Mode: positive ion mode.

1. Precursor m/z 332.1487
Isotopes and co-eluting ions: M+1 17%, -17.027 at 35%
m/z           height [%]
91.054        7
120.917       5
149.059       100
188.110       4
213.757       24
Composition C18H22NO5+; not identified further. (p = 0.95). tR 1309 s. Energy setting: 30.
Assigned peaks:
- m/z 149.059 C9H9O2+
- m/z 91.054 C7H7+

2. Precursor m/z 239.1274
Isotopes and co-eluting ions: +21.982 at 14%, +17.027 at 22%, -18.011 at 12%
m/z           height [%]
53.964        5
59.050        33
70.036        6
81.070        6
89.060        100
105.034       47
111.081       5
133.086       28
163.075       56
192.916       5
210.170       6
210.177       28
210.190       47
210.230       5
C13H19O4+; most likely C13H18O4 as [M+H]+. No structure assigned. Likely class: Benzene and substituted derivatives. (p = 0.92). tR 1309 s. Energy setting: 30.
Assigned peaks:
- m/z 163.075 C10H11O2+
- m/z 133.086 C6H13O3+
- m/z 111.081 C7H11O+
- m/z 105.034 C7H5O+
- m/z 89.060 C4H9O2+
- m/z 81.070 C6H9+
- m/z 59.050 C3H7O+

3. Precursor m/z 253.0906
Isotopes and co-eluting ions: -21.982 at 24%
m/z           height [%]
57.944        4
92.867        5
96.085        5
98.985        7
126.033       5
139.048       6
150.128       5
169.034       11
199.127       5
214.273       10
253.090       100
Not annotated. tR 1310 s. Energy setting: 30.

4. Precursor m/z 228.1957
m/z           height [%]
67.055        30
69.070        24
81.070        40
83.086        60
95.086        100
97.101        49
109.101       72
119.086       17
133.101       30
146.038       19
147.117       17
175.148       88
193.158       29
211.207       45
Composition C13H26NO2+; not identified further. Likely class: Fatty Acyls. (p = 1.00). tR 1312 s. Energy setting: 30.
Assigned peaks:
- m/z 193.158 C13H21O+
- m/z 175.148 C13H19+
- m/z 147.117 C11H15+
- m/z 133.101 C10H13+
- m/z 119.086 C9H11+
- m/z 109.101 C8H13+
- m/z 97.101 C7H13+
- m/z 95.086 C7H11+
- m/z 83.086 C6H11+
- m/z 81.070 C6H9+
- m/z 69.070 C5H9+
- m/z 67.055 C5H7+

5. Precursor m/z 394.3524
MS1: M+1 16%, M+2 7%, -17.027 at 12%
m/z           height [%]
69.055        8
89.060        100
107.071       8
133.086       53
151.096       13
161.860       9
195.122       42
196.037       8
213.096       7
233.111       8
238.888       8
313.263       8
C21H48NO5+; most likely C21H44O5 as [M+NH4]+. No structure assigned. Likely class: Organooxygen compounds. (p = 0.95). tR 1312 s. Energy setting: 30.
Structure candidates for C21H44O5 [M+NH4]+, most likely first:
- 9% 2-[2-[2-(2-tridecoxyethoxy)ethoxy]ethoxy]ethanol, CCCCCCCCCCCCCOCCOCCOCCOCCO
- 6% 2-[2-[2-(2-tridecan-7-yloxyethoxy)ethoxy]ethoxy]ethanol, CCCCCCC(CCCCCC)OCCOCCOCCOCCO
- 4% CCCCCCCCCCCC(C)OCCOCCOCCOCCO (in silico)
- 81% other
Assigned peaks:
- m/z 195.122 C8H19O5+
- m/z 151.096 C6H15O4+
- m/z 107.071 C4H11O3+

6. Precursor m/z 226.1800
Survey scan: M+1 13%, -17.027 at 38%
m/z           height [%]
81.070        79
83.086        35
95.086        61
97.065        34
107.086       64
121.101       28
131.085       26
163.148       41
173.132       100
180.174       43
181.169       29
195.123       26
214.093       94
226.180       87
Composition C13H24NO2+; not identified further. (p = 0.98). tR 1313 s. Energy setting: 30.
Assigned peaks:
- m/z 226.180 precursor
- m/z 180.174 C12H22N+
- m/z 173.132 C13H17+
- m/z 163.148 C12H19+
- m/z 131.085 C10H11+
- m/z 121.101 C9H13+
- m/z 107.086 C8H11+
- m/z 97.065 C6H9O+
- m/z 95.086 C7H11+
- m/z 83.086 C6H11+
- m/z 81.070 C6H9+

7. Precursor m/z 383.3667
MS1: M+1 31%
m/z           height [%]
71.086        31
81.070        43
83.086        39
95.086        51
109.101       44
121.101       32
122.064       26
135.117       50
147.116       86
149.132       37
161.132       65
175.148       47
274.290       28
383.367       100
Composition C28H47+; not identified further. Likely class: Steroids and steroid derivatives. (p = 0.98). tR 1315 s. Energy setting: 30.
Structure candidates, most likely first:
- 9% Campesterol, CC(C)C(C)CCC(C)C1CCC2C3CC=C4CC(O)CCC4(C)C3CCC12C as [M+H-H2O]+
- 3% 6alpha-hydroxycampestanol, CC(C)C(C)CCC(C)C1CCC2C3CC(O)C4CC(O)CCC4(C)C3CCC12C as [M+H-2H2O]+
- 88% other
Assigned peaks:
- m/z 383.367 precursor
- m/z 175.148 C13H19+
- m/z 161.132 C12H17+
- m/z 149.132 C11H17+
- m/z 147.116 C11H15+
- m/z 135.117 C10H15+
- m/z 121.101 C9H13+
- m/z 109.101 C8H13+
- m/z 95.086 C7H11+
- m/z 83.086 C6H11+
- m/z 81.070 C6H9+
- m/z 71.086 C5H11+

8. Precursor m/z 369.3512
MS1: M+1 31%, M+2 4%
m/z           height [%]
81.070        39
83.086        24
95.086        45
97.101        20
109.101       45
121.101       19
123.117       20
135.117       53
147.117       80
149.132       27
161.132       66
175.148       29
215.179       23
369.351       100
Composition C27H45+; not identified further. Likely class: Steroids and steroid derivatives. (p = 1.00). tR 1315 s. Energy setting: 30.
Assigned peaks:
- m/z 369.351 precursor
- m/z 215.179 C16H23+
- m/z 175.148 C13H19+
- m/z 161.132 C12H17+
- m/z 149.132 C11H17+
- m/z 147.117 C11H15+
- m/z 135.117 C10H15+
- m/z 123.117 C9H15+
- m/z 121.101 C9H13+
- m/z 109.101 C8H13+
- m/z 97.101 C7H13+
- m/z 95.086 C7H11+
- m/z 83.086 C6H11+
- m/z 81.070 C6H9+

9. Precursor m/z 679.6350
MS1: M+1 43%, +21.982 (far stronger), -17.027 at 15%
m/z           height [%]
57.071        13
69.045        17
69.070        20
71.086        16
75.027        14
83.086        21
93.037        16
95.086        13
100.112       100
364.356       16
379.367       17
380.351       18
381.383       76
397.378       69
Composition C42H83N2O4+; not identified further. (p = 0.95). tR 1315 s. Energy setting: 30.
Assigned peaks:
- m/z 397.378 C24H49N2O2+
- m/z 100.112 C6H14N+
- m/z 95.086 C7H11+
- m/z 83.086 C6H11+
- m/z 71.086 C5H11+
- m/z 69.070 C5H9+
- m/z 69.045 C3H5N2+
- m/z 57.071 C4H9+

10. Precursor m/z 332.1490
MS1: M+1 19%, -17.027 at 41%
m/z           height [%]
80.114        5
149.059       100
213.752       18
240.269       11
Composition C18H22NO5+; not identified further. (p = 0.98). tR 1320 s. Energy setting: 30.
Assigned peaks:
- m/z 149.059 C9H9O2+

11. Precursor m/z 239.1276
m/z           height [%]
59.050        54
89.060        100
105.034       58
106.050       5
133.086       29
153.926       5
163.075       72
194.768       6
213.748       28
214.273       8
C13H19O4+; most likely C13H18O4 as [M+H]+. No structure assigned. (p = 0.92). tR 1320 s. Energy setting: 30.
Structure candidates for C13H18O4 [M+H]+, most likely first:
- 14% 2-[2-(2-methoxyethoxy)ethoxy]-1-phenylethanone, COCCOCCOCC(=O)c1ccccc1
- 9% 1-(2-hydroxypropoxy)propan-2-yl benzoate, CC(O)COCC(C)OC(=O)c1ccccc1
- 77% other
Assigned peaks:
- m/z 163.075 C10H11O2+
- m/z 133.086 C6H13O3+
- m/z 105.034 C7H5O+
- m/z 89.060 C4H9O2+
- m/z 59.050 C3H7O+

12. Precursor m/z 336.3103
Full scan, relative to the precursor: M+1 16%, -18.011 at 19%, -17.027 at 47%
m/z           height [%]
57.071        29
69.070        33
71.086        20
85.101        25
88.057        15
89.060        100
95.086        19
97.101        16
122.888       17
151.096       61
[M+NH4]+ of C18H38O4: Triethylene Glycol Monododecyl Ether, CCCCCCCCCCCCOCCOCCOCCO, or an isomer much like it. Likely class: Organooxygen compounds. (p = 0.93). tR 1322 s. Energy setting: 30.
Structure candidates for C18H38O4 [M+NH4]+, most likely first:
- 38% Triethylene Glycol Monododecyl Ether, CCCCCCCCCCCCOCCOCCOCCO
- 3% 2-[2-[2-(10-methylundecoxy)ethoxy]ethoxy]ethanol, CC(C)CCCCCCCCCOCCOCCOCCO
- 59% other
Assigned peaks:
- m/z 151.096 C6H15O4+
- m/z 97.101 C7H13+
- m/z 95.086 C7H11+
- m/z 85.101 C6H13+
- m/z 71.086 C5H11+
- m/z 69.070 C5H9+
- m/z 57.071 C4H9+

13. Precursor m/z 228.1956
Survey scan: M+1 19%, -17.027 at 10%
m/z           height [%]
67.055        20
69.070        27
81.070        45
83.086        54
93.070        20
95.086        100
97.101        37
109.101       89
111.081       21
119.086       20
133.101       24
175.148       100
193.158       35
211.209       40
Composition C13H26NO2+; not identified further. Likely class: Fatty Acyls. (p = 1.00). tR 1322 s. Energy setting: 30.
Assigned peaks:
- m/z 193.158 C13H21O+
- m/z 175.148 C13H19+
- m/z 133.101 C10H13+
- m/z 119.086 C9H11+
- m/z 111.081 C7H11O+
- m/z 109.101 C8H13+
- m/z 97.101 C7H13+
- m/z 95.086 C7H11+
- m/z 93.070 C7H9+
- m/z 83.086 C6H11+
- m/z 81.070 C6H9+
- m/z 69.070 C5H9+
- m/z 67.055 C5H7+

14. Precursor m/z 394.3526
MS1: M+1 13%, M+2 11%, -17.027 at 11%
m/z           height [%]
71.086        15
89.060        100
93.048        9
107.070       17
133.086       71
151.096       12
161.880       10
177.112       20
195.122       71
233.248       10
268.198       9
C21H48NO5+; most likely C21H44O5 as [M+NH4]+. No structure assigned. Likely class: Organooxygen compounds. (p = 0.97). tR 1323 s. Energy setting: 30.
Structure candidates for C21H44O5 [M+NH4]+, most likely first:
- 9% 2-[2-[2-(2-tridecoxyethoxy)ethoxy]ethoxy]ethanol, CCCCCCCCCCCCCOCCOCCOCCOCCO
- 6% 2-[2-[2-(2-tridecan-7-yloxyethoxy)ethoxy]ethoxy]ethanol, CCCCCCC(CCCCCC)OCCOCCOCCOCCO
- 4% CCCCCCCCCCCC(C)OCCOCCOCCOCCO (in silico)
- 81% other
Assigned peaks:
- m/z 195.122 C8H19O5+
- m/z 151.096 C6H15O4+
- m/z 107.070 C4H11O3+
- m/z 71.086 C5H11+

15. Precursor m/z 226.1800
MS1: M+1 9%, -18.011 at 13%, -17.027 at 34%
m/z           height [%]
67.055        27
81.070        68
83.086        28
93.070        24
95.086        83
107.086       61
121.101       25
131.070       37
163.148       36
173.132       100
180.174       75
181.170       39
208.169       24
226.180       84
Composition C13H24NO2+; not identified further. (p = 0.98). tR 1323 s. Energy setting: 30.
Assigned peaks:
- m/z 226.180 precursor
- m/z 208.169 C13H22NO+
- m/z 180.174 C12H22N+
- m/z 173.132 C13H17+
- m/z 163.148 C12H19+
- m/z 121.101 C9H13+
- m/z 107.086 C8H11+
- m/z 95.086 C7H11+
- m/z 93.070 C7H9+
- m/z 83.086 C6H11+
- m/z 81.070 C6H9+
- m/z 67.055 C5H7+

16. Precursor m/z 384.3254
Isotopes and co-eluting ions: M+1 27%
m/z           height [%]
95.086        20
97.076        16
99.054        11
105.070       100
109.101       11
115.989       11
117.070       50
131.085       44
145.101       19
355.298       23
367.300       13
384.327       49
Composition C26H42NO+; not identified further. (p = 0.99). tR 1323 s. Energy setting: 30.
Assigned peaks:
- m/z 384.327 precursor
- m/z 367.300 C26H39O+
- m/z 145.101 C11H13+
- m/z 131.085 C10H11+
- m/z 117.070 C9H9+
- m/z 109.101 C8H13+
- m/z 105.070 C8H9+
- m/z 95.086 C7H11+

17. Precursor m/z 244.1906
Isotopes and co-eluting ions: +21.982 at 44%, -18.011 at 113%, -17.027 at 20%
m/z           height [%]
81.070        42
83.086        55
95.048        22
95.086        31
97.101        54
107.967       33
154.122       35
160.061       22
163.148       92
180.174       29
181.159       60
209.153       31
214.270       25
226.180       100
C13H26NO3+; most likely C13H25NO3 as [M+H]+. No structure assigned. (p = 0.91). tR 1323 s. Energy setting: 30.
Structure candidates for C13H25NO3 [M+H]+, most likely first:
- 9% 12-formamidododecanoic acid, O=CNCCCCCCCCCCCC(=O)O
- 9% N-Undecanoylglycine, CCCCCCCCCCC(=O)NCC(=O)O
- 3% 13-amino-13-oxotridecanoic acid, NC(=O)CCCCCCCCCCCC(=O)O (in silico)
- 79% other
Assigned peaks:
- m/z 226.180 C13H24NO2+
- m/z 209.153 C13H21O2+
- m/z 181.159 C12H21O+
- m/z 180.174 C12H22N+
- m/z 163.148 C12H19+
- m/z 154.122 C9H16NO+
- m/z 97.101 C7H13+
- m/z 95.086 C7H11+
- m/z 83.086 C6H11+
- m/z 81.070 C6H9+

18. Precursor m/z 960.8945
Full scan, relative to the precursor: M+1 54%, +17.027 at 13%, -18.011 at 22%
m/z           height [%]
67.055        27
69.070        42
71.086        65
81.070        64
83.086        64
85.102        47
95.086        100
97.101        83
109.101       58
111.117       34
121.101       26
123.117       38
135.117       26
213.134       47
Ion formula probably C61H118NO6+. tR 1324 s. Energy setting: 30.
Assigned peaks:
- m/z 135.117 C10H15+
- m/z 123.117 C9H15+
- m/z 121.101 C9H13+
- m/z 111.117 C8H15+
- m/z 109.101 C8H13+
- m/z 97.101 C7H13+
- m/z 95.086 C7H11+
- m/z 85.102 C6H13+
- m/z 83.086 C6H11+
- m/z 81.070 C6H9+
- m/z 71.086 C5H11+
- m/z 69.070 C5H9+
- m/z 67.055 C5H7+

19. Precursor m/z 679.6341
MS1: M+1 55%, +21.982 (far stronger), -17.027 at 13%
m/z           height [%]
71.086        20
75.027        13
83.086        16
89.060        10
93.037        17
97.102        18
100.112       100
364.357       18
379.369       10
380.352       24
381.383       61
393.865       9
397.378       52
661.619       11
Composition C42H83N2O4+; not identified further. (p = 0.95). tR 1326 s. Energy setting: 30.
Assigned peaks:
- m/z 380.352 C24H46NO2+
- m/z 379.369 C24H47N2O+
- m/z 100.112 C6H14N+
- m/z 97.102 C7H13+
- m/z 83.086 C6H11+
- m/z 71.086 C5H11+

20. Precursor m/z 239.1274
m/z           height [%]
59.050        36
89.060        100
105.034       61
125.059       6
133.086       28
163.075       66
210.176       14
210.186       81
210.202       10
C13H19O4+; most likely C13H18O4 as [M+H]+. No structure assigned. Likely class: Benzene and substituted derivatives. (p = 0.92). tR 1331 s. Energy setting: 30.
Assigned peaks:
- m/z 163.075 C10H11O2+
- m/z 133.086 C6H13O3+
- m/z 125.059 C7H9O2+
- m/z 105.034 C7H5O+
- m/z 89.060 C4H9O2+
- m/z 59.050 C3H7O+

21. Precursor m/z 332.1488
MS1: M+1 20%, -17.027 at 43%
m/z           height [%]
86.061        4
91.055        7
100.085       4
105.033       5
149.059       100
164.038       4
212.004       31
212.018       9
Composition C18H22NO5+; not identified further. (p = 0.93). tR 1332 s. Energy setting: 30.
Assigned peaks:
- m/z 149.059 C9H9O2+
- m/z 105.033 C7H5O+
- m/z 91.055 C7H7+

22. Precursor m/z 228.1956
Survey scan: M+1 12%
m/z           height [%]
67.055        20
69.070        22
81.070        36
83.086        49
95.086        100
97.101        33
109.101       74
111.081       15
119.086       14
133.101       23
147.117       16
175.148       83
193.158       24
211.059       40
Composition C13H26NO2+; not identified further. Likely class: Fatty Acyls. (p = 1.00). tR 1333 s. Energy setting: 30.
Assigned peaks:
- m/z 193.158 C13H21O+
- m/z 175.148 C13H19+
- m/z 147.117 C11H15+
- m/z 133.101 C10H13+
- m/z 119.086 C9H11+
- m/z 111.081 C7H11O+
- m/z 109.101 C8H13+
- m/z 97.101 C7H13+
- m/z 95.086 C7H11+
- m/z 83.086 C6H11+
- m/z 81.070 C6H9+
- m/z 69.070 C5H9+
- m/z 67.055 C5H7+

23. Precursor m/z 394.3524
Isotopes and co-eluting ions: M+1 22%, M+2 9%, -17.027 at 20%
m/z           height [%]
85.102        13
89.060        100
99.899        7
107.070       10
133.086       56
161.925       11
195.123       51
C21H48NO5+; most likely C21H44O5 as [M+NH4]+. No structure assigned. Likely class: Organooxygen compounds. (p = 0.96). tR 1333 s. Energy setting: 30.
Structure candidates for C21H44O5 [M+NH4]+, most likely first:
- 9% 2-[2-[2-(2-tridecoxyethoxy)ethoxy]ethoxy]ethanol, CCCCCCCCCCCCCOCCOCCOCCOCCO
- 6% 2-[2-[2-(2-tridecan-7-yloxyethoxy)ethoxy]ethoxy]ethanol, CCCCCCC(CCCCCC)OCCOCCOCCOCCO
- 4% CCCCCCCCCCCC(C)OCCOCCOCCOCCO (in silico)
- 81% other
Assigned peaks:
- m/z 195.123 C8H19O5+
- m/z 107.070 C4H11O3+
- m/z 85.102 C6H13+

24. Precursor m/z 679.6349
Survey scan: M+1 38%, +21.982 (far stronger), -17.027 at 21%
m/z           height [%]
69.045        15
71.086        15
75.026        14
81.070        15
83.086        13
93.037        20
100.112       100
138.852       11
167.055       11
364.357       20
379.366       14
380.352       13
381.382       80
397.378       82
Composition C42H83N2O4+; not identified further. (p = 0.95). tR 1338 s. Energy setting: 30.
Assigned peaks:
- m/z 397.378 C24H49N2O2+
- m/z 380.352 C24H46NO2+
- m/z 364.357 C24H46NO+
- m/z 100.112 C6H14N+
- m/z 83.086 C6H11+
- m/z 81.070 C6H9+
- m/z 71.086 C5H11+
- m/z 69.045 C3H5N2+

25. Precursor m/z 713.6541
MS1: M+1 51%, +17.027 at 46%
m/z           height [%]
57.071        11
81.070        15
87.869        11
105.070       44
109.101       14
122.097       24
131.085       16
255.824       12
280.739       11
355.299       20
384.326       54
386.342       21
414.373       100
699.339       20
Best formula C46H84N2O3 as [M+H]+; not identified further. tR 1341 s. Energy setting: 30.
Assigned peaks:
- m/z 414.373 C28H48NO+
- m/z 386.342 C26H44NO+
- m/z 384.326 C26H42NO+
- m/z 355.299 C25H39O+
- m/z 131.085 C10H11+
- m/z 122.097 C8H12N+
- m/z 109.101 C8H13+
- m/z 105.070 C8H9+
- m/z 81.070 C6H9+
- m/z 57.071 C4H9+

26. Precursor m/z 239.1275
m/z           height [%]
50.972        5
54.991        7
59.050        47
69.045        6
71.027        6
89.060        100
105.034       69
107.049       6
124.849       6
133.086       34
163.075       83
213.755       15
C13H19O4+; most likely C13H18O4 as [M+H]+. No structure assigned. (p = 0.93). tR 1341 s. Energy setting: 30.
Structure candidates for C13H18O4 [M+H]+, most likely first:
- 14% 2-[2-(2-methoxyethoxy)ethoxy]-1-phenylethanone, COCCOCCOCC(=O)c1ccccc1
- 9% 1-(2-hydroxypropoxy)propan-2-yl benzoate, CC(O)COCC(C)OC(=O)c1ccccc1
- 77% other
Assigned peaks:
- m/z 163.075 C10H11O2+
- m/z 133.086 C6H13O3+
- m/z 107.049 C7H7O+
- m/z 105.034 C7H5O+
- m/z 89.060 C4H9O2+
- m/z 59.050 C3H7O+

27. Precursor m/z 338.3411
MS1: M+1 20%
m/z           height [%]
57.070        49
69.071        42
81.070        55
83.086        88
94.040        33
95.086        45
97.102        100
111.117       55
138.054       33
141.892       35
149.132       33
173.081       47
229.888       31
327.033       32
Composition C22H44NO+; not identified further. (p = 0.98). tR 1342 s. Energy setting: 30.
Assigned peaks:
- m/z 149.132 C11H17+
- m/z 111.117 C8H15+
- m/z 97.102 C7H13+
- m/z 95.086 C7H11+
- m/z 83.086 C6H11+
- m/z 81.070 C6H9+
- m/z 69.071 C5H9+
- m/z 57.070 C4H9+

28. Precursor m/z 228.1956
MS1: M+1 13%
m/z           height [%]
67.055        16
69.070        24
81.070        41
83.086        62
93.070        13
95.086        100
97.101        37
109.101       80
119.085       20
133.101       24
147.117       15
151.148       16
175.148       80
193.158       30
Composition C13H26NO2+; not identified further. Likely class: Fatty Acyls. (p = 1.00). tR 1343 s. Energy setting: 30.
Assigned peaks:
- m/z 193.158 C13H21O+
- m/z 175.148 C13H19+
- m/z 151.148 C11H19+
- m/z 147.117 C11H15+
- m/z 133.101 C10H13+
- m/z 119.085 C9H11+
- m/z 109.101 C8H13+
- m/z 97.101 C7H13+
- m/z 95.086 C7H11+
- m/z 93.070 C7H9+
- m/z 83.086 C6H11+
- m/z 81.070 C6H9+
- m/z 69.070 C5H9+
- m/z 67.055 C5H7+

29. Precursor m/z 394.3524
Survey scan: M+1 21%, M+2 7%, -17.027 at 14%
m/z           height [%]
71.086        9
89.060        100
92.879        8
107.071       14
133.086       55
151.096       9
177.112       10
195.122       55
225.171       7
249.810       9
C21H48NO5+; most likely C21H44O5 as [M+NH4]+. No structure assigned. Likely class: Organooxygen compounds. (p = 0.97). tR 1344 s. Energy setting: 30.
Structure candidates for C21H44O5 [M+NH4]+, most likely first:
- 9% 2-[2-[2-(2-tridecoxyethoxy)ethoxy]ethoxy]ethanol, CCCCCCCCCCCCCOCCOCCOCCOCCO
- 6% 2-[2-[2-(2-tridecan-7-yloxyethoxy)ethoxy]ethoxy]ethanol, CCCCCCC(CCCCCC)OCCOCCOCCOCCO
- 4% CCCCCCCCCCCC(C)OCCOCCOCCOCCO (in silico)
- 81% other
Assigned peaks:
- m/z 195.122 C8H19O5+
- m/z 151.096 C6H15O4+
- m/z 107.071 C4H11O3+
- m/z 71.086 C5H11+

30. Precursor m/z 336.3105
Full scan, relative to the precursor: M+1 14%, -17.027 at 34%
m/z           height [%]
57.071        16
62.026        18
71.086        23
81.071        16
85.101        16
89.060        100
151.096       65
[M+NH4]+ of C18H38O4: Triethylene Glycol Monododecyl Ether, CCCCCCCCCCCCOCCOCCOCCO, or an isomer much like it. Likely class: Organooxygen compounds. (p = 0.94). tR 1344 s. Energy setting: 30.
Structure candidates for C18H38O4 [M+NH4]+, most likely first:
- 38% Triethylene Glycol Monododecyl Ether, CCCCCCCCCCCCOCCOCCOCCO
- 3% 2-[2-[2-(10-methylundecoxy)ethoxy]ethoxy]ethanol, CC(C)CCCCCCCCCOCCOCCOCCO
- 59% other
Assigned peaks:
- m/z 151.096 C6H15O4+
- m/z 85.101 C6H13+
- m/z 81.071 C6H9+
- m/z 71.086 C5H11+
- m/z 57.071 C4H9+

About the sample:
Acquired on: Thermo Q Exactive HF-X Orbitrap
Sample metadata: run type: pooled QC; method: reversed phase C30, polarity switching; material: Blood (plasma); sec fraction: QC Pool; chromatography: Reversed phase; Thermo Accucore C30 (150 x 2.1 mm, 2.6 µm); sample source: Plasma VLDL Fraction
Title: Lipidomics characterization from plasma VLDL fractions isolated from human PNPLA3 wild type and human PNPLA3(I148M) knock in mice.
